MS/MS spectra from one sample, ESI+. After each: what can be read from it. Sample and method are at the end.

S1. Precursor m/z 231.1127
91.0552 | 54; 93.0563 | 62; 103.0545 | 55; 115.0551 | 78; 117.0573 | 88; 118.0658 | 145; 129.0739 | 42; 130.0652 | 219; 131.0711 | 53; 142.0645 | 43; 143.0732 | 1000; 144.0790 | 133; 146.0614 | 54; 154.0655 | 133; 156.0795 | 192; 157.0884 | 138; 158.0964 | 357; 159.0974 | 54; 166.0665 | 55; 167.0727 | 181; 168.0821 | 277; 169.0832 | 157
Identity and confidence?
Level 3: C13H14N2O2 | [M+H]+ | Tetrahydroharman-3-carboxylic acid or isomer | CC1NC(C(=O)O)Cc2c1[nH]c1ccccc21. Eluted at 3.0 min.
Annotated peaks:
  115.0551 C9H7+
  118.0658 C8H8N+
  130.0652 C9H8N+
  142.0645 C10H8N+ loss of C3H7NO2
  143.0732 C10H9N+•
  154.0655 C11H8N+ loss of C2H7NO2
  157.0884 C11H11N+•
  158.0964 C11H12N+ loss of C2H3NO2
  167.0727 C12H9N+•

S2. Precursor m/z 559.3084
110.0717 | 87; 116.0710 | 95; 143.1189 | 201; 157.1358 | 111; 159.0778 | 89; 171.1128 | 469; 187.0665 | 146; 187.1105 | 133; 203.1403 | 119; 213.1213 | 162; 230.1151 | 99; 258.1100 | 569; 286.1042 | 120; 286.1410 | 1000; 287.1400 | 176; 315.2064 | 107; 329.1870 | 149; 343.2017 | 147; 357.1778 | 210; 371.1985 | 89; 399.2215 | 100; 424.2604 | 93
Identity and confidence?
Ion C24H43N6O9+, likely [M+H]+ of C24H42N6O9; structure open. Likely class: Carboxylic acids and derivatives. Eluted at 3.0 min.
Annotated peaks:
  110.0717 C5H8N3+
  116.0710 C5H10NO2+
  171.1128 C8H15N2O2+
  187.1105 C13H15O+
  203.1403 C12H17N3+•
  213.1213 C8H15N5O2+•
  287.1400 C16H19N2O3+
  315.2064 C19H27N2O2+

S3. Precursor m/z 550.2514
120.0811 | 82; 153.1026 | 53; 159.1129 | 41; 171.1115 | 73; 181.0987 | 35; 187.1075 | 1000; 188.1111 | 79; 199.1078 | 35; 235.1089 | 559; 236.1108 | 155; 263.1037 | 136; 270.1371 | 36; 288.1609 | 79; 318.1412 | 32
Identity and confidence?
Ion C25H36N5O9+, likely [M+H]+ of C25H35N5O9; structure open. Eluted at 3.0 min.
Annotated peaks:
  120.0811 C8H10N+
  153.1026 C8H13N2O+
  159.1129 C7H15N2O2+
  187.1075 C8H15N2O3+
  235.1089 C12H15N2O3+
  263.1037 C13H15N2O4+
Possible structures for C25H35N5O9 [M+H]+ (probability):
  CC(NC(=O)C1CCCN1C(=O)C(NC(=O)C(Cc1ccccc1)NC(=O)C(N)CC(=O)O)C(C)O)C(=O)O (in silico): 21%
  other: 79%

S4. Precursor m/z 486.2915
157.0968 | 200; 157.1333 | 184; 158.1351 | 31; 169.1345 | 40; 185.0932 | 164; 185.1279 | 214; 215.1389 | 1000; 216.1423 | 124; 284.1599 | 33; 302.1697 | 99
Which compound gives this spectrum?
Ion C22H40N5O7+, likely [M+H]+ of C22H39N5O7; structure open. Eluted at 3.1 min.
Annotated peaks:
  157.0968 C7H13N2O2+
  157.1333 C8H17N2O+
  185.1279 C9H17N2O2+
  215.1389 C10H19N2O3+
  302.1697 C13H24N3O5+
Possible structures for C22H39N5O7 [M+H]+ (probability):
  CC(C)CC(N)C(=O)NC(C)C(=O)NC(CO)C(=O)N1CCCC1C(=O)NC(C(=O)O)C(C)C (in silico): 9%
  CC(C)CC(NC(=O)C(C)N)C(=O)NC(CO)C(=O)N1CCCC1C(=O)NC(C(=O)O)C(C)C (in silico): 3%
  other: 88%

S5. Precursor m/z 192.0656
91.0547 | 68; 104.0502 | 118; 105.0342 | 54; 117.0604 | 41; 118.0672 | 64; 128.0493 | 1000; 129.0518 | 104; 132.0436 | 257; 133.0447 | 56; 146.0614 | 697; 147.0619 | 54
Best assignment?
Level 2: (2-oxo-2,3-dihydro-1H-indol-3-yl)acetic acid | C10H9NO3 | [M+H]+ | OC1=Nc2ccccc2C1CC(=O)O Alternative with the same formula: 2-oxo-1,2,3,4-tetrahydroquinoline-4-carboxylic acid (O=C1CC(C(=O)O)c2ccccc2N1). Eluted at 3.2 min.
Annotated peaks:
  91.0547 C7H7+
  104.0502 C7H6N+ loss of C3H4O3
  128.0493 C9H6N+ loss of CH2O2 + H2O
  132.0436 C8H6NO+ loss of C2H4O2

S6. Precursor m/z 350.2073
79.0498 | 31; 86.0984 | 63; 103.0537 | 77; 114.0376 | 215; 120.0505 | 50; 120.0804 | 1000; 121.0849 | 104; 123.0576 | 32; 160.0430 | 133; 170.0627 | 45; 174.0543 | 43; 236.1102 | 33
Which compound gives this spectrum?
Ion C18H28N3O4+, likely [M+H]+ of C18H27N3O4; structure open. Eluted at 3.2 min.
Annotated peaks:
  103.0537 C8H7+
  120.0804 C8H10N+
  174.0543 C10H8NO2+
Possible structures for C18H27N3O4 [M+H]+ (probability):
  Phe-Ala-Ile, CCC(C)C(NC(=O)C(C)NC(=O)C(N)Cc1ccccc1)C(=O)O: 32%
  Phe-Leu-Ala, CC(C)CC(NC(=O)C(N)Cc1ccccc1)C(=O)NC(C)C(=O)O: 11%
  Phe-Ile-Ala, CCC(C)C(NC(=O)C(N)Cc1ccccc1)C(=O)NC(C)C(=O)O: 8%
  Phe-Ala-Leu, CC(C)CC(NC(=O)C(C)NC(=O)C(N)Cc1ccccc1)C(=O)O: 6%
  other: 43%

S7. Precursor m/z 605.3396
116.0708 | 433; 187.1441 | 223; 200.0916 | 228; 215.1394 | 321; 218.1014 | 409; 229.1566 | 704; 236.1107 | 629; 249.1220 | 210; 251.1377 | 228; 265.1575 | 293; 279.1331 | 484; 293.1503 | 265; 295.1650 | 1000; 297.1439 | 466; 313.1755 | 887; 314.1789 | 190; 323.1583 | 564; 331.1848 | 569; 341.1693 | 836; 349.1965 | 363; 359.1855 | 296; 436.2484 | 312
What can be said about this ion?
Ion C27H49N4O11+, likely [M+H]+ of C27H48N4O11; structure open. Likely class: Carboxylic acids and derivatives. Eluted at 3.4 min.
Annotated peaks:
  116.0708 C5H10NO2+
  187.1441 C9H19N2O2+
  200.0916 C9H14NO4+
  215.1394 C10H19N2O3+
  218.1014 C9H16NO5+
  229.1566 C14H19N3+•
  249.1220 C13H17N2O3+
  251.1377 C13H19N2O3+
  265.1575 C19H21O+
  279.1331 C14H19N2O4+
  293.1503 C15H21N2O4+
  295.1650 C15H23N2O4+
  297.1439 C14H21N2O5+
  313.1755 C15H25N2O5+
  323.1583 C16H23N2O5+
  331.1848 C15H27N2O6+
  341.1693 C16H25N2O6+
  349.1965 C15H29N2O7+

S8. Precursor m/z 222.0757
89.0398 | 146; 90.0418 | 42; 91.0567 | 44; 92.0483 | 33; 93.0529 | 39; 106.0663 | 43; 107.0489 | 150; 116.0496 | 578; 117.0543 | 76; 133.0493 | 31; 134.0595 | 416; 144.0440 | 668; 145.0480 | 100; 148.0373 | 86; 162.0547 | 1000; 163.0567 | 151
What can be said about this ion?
Ion C11H12NO4+, likely [M+H]+ of C11H11NO4; structure open. Eluted at 3.4 min.
Annotated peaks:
  107.0489 C7H7O+
  116.0496 C8H6N+
  134.0595 C8H8NO+ loss of C3H4O3
  144.0440 C9H6NO+ loss of C2H6O3
  162.0547 C9H8NO2+ loss of C2H4O2
Possible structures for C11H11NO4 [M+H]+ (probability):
  3,5-dihydroxy-3-(2-oxopropyl)-1H-indol-2-one, CC(=O)CC1(O)C(=O)Nc2ccc(O)cc21: 22%
  Methyl 5-hydroxyoxindole-3-acetate, COC(=O)CC1C(=O)Nc2ccc(O)cc21: 16%
  (7-hydroxy-2-oxo-3,4-dihydro-1H-quinolin-3-yl) acetate, CC(=O)OC1Cc2ccc(O)cc2NC1=O: 3%
  other: 59%

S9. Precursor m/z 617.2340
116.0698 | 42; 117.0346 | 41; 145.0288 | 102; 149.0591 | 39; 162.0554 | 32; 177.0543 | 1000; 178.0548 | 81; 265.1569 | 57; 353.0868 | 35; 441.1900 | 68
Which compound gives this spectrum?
Ion C30H37N2O12+, likely [M+H]+ of C30H36N2O12; structure open. Eluted at 3.6 min.
Annotated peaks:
  116.0698 C5H10NO2+
  145.0288 C9H5O2+
  177.0543 C10H9O3+
  265.1569 C19H21O+
  441.1900 C25H29O7+
Possible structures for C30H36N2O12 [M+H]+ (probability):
  COc1cc(C=CC(=O)NCCCCNC(=O)C=Cc2ccc(OC3OC(C(=O)O)C(O)C(O)C3O)c(OC)c2)ccc1O (in silico): 20%
  other: 80%

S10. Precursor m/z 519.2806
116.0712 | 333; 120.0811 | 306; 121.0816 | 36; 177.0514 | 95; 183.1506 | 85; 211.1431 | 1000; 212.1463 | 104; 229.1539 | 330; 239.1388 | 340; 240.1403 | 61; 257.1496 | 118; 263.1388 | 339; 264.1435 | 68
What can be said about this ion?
Ion formula C26H39N4O7+; adduct and structure open. Eluted at 3.6 min.
Annotated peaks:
  116.0712 C5H10NO2+
  120.0811 C8H10N+
  177.0514 C5H9N2O5+
  211.1431 C11H19N2O2+
  229.1539 C11H21N2O3+
  239.1388 C12H19N2O3+
  257.1496 C12H21N2O4+
  263.1388 C14H19N2O3+

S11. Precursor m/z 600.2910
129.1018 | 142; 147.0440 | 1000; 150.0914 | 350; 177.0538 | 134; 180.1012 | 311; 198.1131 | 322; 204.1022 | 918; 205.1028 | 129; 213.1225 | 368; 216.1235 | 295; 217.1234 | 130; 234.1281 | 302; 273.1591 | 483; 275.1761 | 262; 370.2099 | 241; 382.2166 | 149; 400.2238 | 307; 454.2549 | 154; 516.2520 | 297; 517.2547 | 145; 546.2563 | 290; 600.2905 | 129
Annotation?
Ion C31H42N3O9+, likely [M+H]+ of C31H41N3O9; structure open. Eluted at 3.7 min.
Annotated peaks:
  129.1018 C6H13N2O+
  147.0440 C9H7O2+
  150.0914 C9H12NO+
  177.0538 C10H9O3+
  180.1012 C10H14NO2+
  198.1131 C10H16NO3+
  204.1022 C12H14NO2+
  213.1225 C10H17N2O3+
  216.1235 C10H18NO4+
  217.1234 C14H17O2+
  234.1281 C17H16N+
  273.1591 C16H21N2O2+
  275.1761 C16H23N2O2+
  382.2166 C15H32N3O8+
  454.2549 C22H36N3O7+
  600.2905 precursor
Possible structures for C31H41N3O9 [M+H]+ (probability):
  O=C(C=Cc1ccc(O)cc1)NCCCN(CCCCNCC(=O)C(O)C(O)C(O)CO)C(=O)C=Cc1ccc(O)cc1 (in silico): 15%
  other: 85%

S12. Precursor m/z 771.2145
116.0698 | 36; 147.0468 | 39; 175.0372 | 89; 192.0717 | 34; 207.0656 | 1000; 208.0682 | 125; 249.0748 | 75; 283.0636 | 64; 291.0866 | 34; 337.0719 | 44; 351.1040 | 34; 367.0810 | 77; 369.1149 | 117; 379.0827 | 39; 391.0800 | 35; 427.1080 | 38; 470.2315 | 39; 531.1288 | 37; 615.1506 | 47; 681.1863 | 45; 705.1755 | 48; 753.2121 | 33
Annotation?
Ion formula C37H39O18+; adduct and structure open. Eluted at 3.7 min.
Annotated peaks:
  207.0656 C11H11O4+
  249.0748 C13H13O5+
  337.0719 C19H13O6+
  367.0810 C20H15O7+

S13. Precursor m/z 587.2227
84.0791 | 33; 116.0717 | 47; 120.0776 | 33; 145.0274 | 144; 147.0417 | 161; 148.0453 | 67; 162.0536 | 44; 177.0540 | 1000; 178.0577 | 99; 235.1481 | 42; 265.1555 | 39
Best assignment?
Ion formula C29H35N2O11+; adduct and structure open. Eluted at 3.8 min.
Annotated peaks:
  145.0274 C9H5O2+
  177.0540 C10H9O3+
  235.1481 C18H19+

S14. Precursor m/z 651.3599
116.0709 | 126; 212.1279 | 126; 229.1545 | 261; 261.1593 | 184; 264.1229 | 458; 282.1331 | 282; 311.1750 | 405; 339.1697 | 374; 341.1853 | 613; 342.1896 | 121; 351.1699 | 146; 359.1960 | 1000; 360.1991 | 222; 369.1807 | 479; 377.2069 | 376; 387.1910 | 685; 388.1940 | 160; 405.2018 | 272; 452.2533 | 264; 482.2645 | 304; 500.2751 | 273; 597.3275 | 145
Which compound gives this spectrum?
Ion C32H51N4O10+, likely [M+H]+ of C32H50N4O10; structure open. Eluted at 4.1 min.
Annotated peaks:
  116.0709 C5H10NO2+
  212.1279 C11H18NO3+
  229.1545 C11H21N2O3+
  261.1593 C15H21N2O2+
  264.1229 C14H18NO4+
  282.1331 C14H20NO5+
  311.1750 C19H23N2O2+
  339.1697 C20H23N2O3+
  341.1853 C20H25N2O3+
  351.1699 C21H23N2O3+
  359.1960 C20H27N2O4+
  369.1807 C21H25N2O4+
  377.2069 C20H29N2O5+
  387.1910 C21H27N2O5+
  405.2018 C21H29N2O6+
  500.2751 C27H38N3O6+
  597.3275 C32H45N4O7+ loss of 3 H2O
Possible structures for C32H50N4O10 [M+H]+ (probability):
  CC(C)CC(NC(=O)C(Cc1ccccc1)NCC(=O)C(O)C(O)C(O)CO)C(=O)NC(CC(C)C)C(=O)N1CCCC1C(=O)O (in silico): 18%
  other: 82%

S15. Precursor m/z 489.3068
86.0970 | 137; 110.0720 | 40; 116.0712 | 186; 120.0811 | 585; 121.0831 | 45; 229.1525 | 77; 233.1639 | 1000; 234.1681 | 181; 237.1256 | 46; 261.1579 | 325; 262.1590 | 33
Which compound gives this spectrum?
Ion formula C26H41N4O5+; adduct and structure open. Eluted at 4.2 min.
Annotated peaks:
  86.0970 C5H12N+
  116.0712 C5H10NO2+
  120.0811 C8H10N+
  233.1639 C14H21N2O+
  261.1579 C15H21N2O2+

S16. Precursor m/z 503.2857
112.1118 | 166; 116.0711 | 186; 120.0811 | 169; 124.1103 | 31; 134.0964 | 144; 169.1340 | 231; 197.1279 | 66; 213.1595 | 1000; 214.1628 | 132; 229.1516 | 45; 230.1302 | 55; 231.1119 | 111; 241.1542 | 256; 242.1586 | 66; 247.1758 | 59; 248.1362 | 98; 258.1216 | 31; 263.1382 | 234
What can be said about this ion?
Ion formula C26H39N4O6+; adduct and structure open. Eluted at 4.2 min.
Annotated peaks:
  112.1118 C7H14N+
  116.0711 C5H10NO2+
  120.0811 C8H10N+
  134.0964 C9H12N+
  169.1340 C9H17N2O+
  197.1279 C10H17N2O2+
  213.1595 C11H21N2O2+
  231.1119 C13H15N2O2+
  241.1542 C12H21N2O3+
  247.1758 C10H23N4O3+
  263.1382 C14H19N2O3+

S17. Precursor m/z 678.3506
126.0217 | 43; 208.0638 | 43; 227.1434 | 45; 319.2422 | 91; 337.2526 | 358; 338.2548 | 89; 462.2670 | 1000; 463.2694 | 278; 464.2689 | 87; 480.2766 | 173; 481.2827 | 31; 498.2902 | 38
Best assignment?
Ion C32H56NO12S+, likely [M+H]+ of C32H55NO12S; structure open. Eluted at 4.3 min.
Annotated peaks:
  126.0217 C2H8NO3S+
  208.0638 C7H14NO4S+
  227.1434 C16H19O+
  319.2422 C24H31+
  337.2526 C24H33O+
  462.2670 C22H40NO9+
Possible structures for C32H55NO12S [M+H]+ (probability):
  CC(CCC(=O)NCCS(=O)(=O)O)C1CCC2C3C(O)CC4CC(OC5OC(CO)C(O)C(O)C5O)CCC4(C)C3CC(O)C12C: 43%
  other: 57%

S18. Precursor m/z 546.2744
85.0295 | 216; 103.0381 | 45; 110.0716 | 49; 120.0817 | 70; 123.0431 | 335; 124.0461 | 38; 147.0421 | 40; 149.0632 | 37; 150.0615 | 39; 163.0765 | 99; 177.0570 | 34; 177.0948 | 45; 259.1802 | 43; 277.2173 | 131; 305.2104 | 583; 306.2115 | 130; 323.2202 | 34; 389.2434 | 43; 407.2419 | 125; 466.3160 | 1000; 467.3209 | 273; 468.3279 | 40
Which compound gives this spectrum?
Ion C26H44NO9S+, likely [M+H]+ of C26H43NO9S; structure open. Eluted at 5.2 min.
Annotated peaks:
  103.0381 C4H7O3+
  123.0431 C7H7O2+
  177.0948 C8H17O2S+
  277.2173 C18H29O2+
  305.2104 C19H29O3+
  407.2419 C23H35O6+
  466.3160 C26H44NO6+ loss of SO3
Possible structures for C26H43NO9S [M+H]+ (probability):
  C[N+](C)(C)CC(CC(=O)[O-])OC(=O)CCCCCCCCCCCCc1cc(O)cc(OS(=O)(=O)O)c1 (in silico): 22%
  other: 78%

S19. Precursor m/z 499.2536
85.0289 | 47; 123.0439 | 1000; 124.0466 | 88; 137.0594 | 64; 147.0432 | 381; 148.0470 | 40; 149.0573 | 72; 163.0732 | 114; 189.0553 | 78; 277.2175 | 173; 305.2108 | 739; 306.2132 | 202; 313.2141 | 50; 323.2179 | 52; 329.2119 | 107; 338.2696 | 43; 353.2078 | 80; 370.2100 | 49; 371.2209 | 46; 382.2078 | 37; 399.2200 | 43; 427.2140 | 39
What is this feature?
Ion C25H39O10+, likely [M+H]+ of C25H38O10; structure open. Eluted at 5.4 min.
Annotated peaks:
  85.0289 C4H5O2+
  123.0439 C7H7O2+
  137.0594 C8H9O2+
  147.0432 C9H7O2+
  189.0553 C11H9O3+
  277.2175 C18H29O2+
  305.2108 C19H29O3+
  313.2141 C21H29O2+
  329.2119 C21H29O3+
  371.2209 C23H31O4+
  399.2200 C17H35O10+

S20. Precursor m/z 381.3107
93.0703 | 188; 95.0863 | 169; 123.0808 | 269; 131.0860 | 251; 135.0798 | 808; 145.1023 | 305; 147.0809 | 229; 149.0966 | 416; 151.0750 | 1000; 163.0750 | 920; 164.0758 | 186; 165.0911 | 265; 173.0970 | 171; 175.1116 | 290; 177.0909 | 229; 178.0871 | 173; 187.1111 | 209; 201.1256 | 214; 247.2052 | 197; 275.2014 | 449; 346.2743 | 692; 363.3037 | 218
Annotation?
Best ion formula, uncertain: C22H41N2O3+. Eluted at 5.7 min.
Annotated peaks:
  93.0703 C7H9+
  95.0863 C7H11+
  123.0808 C8H11O+
  131.0860 C10H11+
  135.0798 C9H11O+
  147.0809 C10H11O+
  149.0966 C10H13O+
  151.0750 C9H11O2+
  163.0750 C10H11O2+
  165.0911 C10H13O2+
  175.1116 C12H15O+
  177.0909 C11H13O2+
  178.0871 C10H12NO2+
  187.1111 C13H15O+
  247.2052 C17H27O+
  346.2743 C22H36NO2+ loss of H2O + NH3

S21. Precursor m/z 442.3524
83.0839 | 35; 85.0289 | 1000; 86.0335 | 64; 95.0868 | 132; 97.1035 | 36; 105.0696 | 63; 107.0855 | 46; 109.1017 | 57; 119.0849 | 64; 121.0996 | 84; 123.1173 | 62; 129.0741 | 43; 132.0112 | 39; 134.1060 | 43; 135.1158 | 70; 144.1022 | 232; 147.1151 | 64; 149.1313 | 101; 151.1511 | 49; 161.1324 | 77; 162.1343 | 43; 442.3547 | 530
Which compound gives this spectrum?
acylcarnitine; CAR 18:1;O; C25H47NO5; [M+H]+. Eluted at 6.2 min.
Annotated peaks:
  85.0289 C4H5O2+
  105.0696 C8H9+
  107.0855 C8H11+
  109.1017 C8H13+
  119.0849 C9H11+
  123.1173 C9H15+
  135.1158 C10H15+
  144.1022 C7H14NO2+
  149.1313 C11H17+
  161.1324 C12H17+
  442.3547 precursor

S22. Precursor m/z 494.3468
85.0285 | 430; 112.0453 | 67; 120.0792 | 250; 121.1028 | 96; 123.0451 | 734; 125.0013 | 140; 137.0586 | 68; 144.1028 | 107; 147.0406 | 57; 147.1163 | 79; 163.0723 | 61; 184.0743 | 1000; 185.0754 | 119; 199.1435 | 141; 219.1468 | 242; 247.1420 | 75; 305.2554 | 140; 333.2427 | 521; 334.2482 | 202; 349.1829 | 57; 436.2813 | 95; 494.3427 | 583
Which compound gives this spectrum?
Level 3: CAR 21:4;O2 | C28H47NO6 | [M+H]+. Only the carbons, unsaturation and extra oxygens of the chain are known. Eluted at 6.2 min.
Annotated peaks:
  85.0285 C4H5O2+
  137.0586 C8H9O2+
  147.1163 C11H15+
  184.0743 C12H10NO+
  333.2427 C21H33O3+
  494.3427 precursor

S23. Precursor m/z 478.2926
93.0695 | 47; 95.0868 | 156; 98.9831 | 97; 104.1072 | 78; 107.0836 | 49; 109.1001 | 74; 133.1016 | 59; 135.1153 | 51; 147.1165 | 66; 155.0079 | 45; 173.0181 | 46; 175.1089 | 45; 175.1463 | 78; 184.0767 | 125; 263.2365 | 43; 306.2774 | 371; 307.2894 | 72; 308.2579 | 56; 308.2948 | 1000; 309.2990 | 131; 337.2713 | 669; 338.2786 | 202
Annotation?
Ion formula C23H45NO7P+; adduct and structure open. Eluted at 6.4 min.
Annotated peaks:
  93.0695 C7H9+
  98.9831 H4O4P+
  104.1072 C5H14NO+
  109.1001 C8H13+
  133.1016 C10H13+
  147.1165 C11H15+
  263.2365 C18H31O+
  306.2774 C20H36NO+
  308.2579 C19H34NO2+
  308.2948 C20H38NO+
  337.2713 C21H37O3+

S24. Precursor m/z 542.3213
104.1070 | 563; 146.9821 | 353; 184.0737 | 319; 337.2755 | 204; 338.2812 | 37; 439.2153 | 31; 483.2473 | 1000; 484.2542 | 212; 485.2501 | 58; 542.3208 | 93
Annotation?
Ion formula C26H50NNaO7P+; adduct and structure open. Eluted at 6.5 min.
Annotated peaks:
  104.1070 C5H14NO+
  146.9821 C2H5NaO4P+
  483.2473 C23H41NaO7P+ loss of C3H9N
  542.3208 precursor

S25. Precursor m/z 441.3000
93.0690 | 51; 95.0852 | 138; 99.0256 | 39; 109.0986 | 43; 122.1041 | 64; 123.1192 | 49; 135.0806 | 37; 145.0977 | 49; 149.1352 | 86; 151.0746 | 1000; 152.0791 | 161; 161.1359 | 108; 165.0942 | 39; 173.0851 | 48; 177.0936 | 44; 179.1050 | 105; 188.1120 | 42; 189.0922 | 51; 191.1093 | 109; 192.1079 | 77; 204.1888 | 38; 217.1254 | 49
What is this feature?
Ion formula C28H41O4+; adduct and structure open. Eluted at 6.6 min.
Annotated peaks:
  93.0690 C7H9+
  95.0852 C7H11+
  151.0746 C9H11O2+
Possible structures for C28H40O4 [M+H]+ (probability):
  13'-carboxy-gamma-tocotrienol, CC(=CCCC(C)=CCCC1(C)CCc2cc(O)c(C)c(C)c2O1)CCC=C(C)C(=O)O: 10%
  CC(=CCCC(C)=CCCC1(C)CCc2c(C)c(O)cc(C)c2O1)CCC=C(C)C(=O)O: 8%
  other: 82%

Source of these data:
Organism or sample type: Mus musculus
MS platform: maXis
Preparation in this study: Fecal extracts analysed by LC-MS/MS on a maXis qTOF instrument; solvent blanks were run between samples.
Sample metadata: method: maXis qTOF, LC-MS/MS; treatment: antibiotics (ampicillin, vancomycin, neomycin, metronidazole) and bile acid gavage; material: feces
Study: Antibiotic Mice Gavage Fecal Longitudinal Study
